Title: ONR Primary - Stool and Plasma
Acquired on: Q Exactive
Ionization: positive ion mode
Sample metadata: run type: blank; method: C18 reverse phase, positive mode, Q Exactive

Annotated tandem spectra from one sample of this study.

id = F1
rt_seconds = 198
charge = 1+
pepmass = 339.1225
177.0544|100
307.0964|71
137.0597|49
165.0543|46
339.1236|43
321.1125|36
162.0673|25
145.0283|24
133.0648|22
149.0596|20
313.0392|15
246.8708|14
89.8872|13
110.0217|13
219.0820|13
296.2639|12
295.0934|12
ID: The ion is C20H19O5+. Confidence 0.99.
Peaks:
- 133.0648 C9H9O+
- 137.0597 C8H9O2+
- 145.0283 C9H5O2+
- 149.0596 C9H9O2+
- 162.0673 C10H10O2+•
- 165.0543 C9H9O3+
- 177.0544 C10H9O3+
- 307.0964 C19H15O4+ (loss of CH4O)
- 321.1125 C20H17O4+ (loss of H2O)
- 339.1236 C20H19O5+ precursor
Chance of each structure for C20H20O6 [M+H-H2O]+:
- 0.10 COc1cc(C=C(C=O)Oc2ccc(C=CCO)cc2OC)ccc1O (in silico)
- 0.04 COc1cc(C=CCO)ccc1Oc1ccc(C=CC(=O)O)cc1OC
- 0.86 none of these

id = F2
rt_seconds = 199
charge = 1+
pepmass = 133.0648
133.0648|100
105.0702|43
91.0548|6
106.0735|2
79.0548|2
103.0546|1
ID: The ion is C9H9O+. Confidence 1.00.
Peaks:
- 79.0548 C6H7+ (loss of C3H2O)
- 91.0548 C7H7+ (loss of C2H2O)
- 105.0702 C8H9+ (loss of CO)
- 133.0648 C9H9O+ precursor

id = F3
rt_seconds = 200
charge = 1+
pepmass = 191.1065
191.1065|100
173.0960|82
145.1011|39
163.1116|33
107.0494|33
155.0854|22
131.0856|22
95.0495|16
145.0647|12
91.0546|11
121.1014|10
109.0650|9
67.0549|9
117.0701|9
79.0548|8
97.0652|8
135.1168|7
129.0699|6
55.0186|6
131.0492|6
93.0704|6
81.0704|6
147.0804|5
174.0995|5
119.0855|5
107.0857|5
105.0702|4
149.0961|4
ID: The ion is C12H15O2+. Confidence 1.00.
Peaks:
- 55.0186 C3H3O+
- 67.0549 C5H7+
- 79.0548 C6H7+
- 81.0704 C6H9+
- 91.0546 C7H7+
- 93.0704 C7H9+ (loss of C5H6O2)
- 95.0495 C6H7O+ (loss of C6H8O)
- 97.0652 C6H9O+ (loss of C6H6O)
- 105.0702 C8H9+ (loss of C4H6O2)
- 107.0494 C7H7O+ (loss of C5H8O)
- 107.0857 C8H11+ (loss of C4H4O2)
- 109.0650 C7H9O+ (loss of C5H6O)
- 117.0701 C9H9+ (loss of C3H6O2)
- 119.0855 C9H11+ (loss of C3H4O2)
- 121.1014 C9H13+ (loss of C3H2O2)
- 129.0699 C10H9+ (loss of C2H6O2)
- 131.0492 C9H7O+ (loss of C3H8O)
- 131.0856 C10H11+ (loss of C2H4O2)
- 135.1168 C10H15+ (loss of C2O2)
- 145.0647 C10H9O+ (loss of C2H6O)
- 145.1011 C11H13+ (loss of CH2O2)
- 147.0804 C10H11O+ (loss of C2H4O)
- 149.0961 C10H13O+ (loss of C2H2O)
- 155.0854 C12H11+ (loss of 2 H2O)
- 163.1116 C11H15O+ (loss of CO)
- 173.0960 C12H13O+ (loss of H2O)
- 191.1065 C12H15O2+ precursor
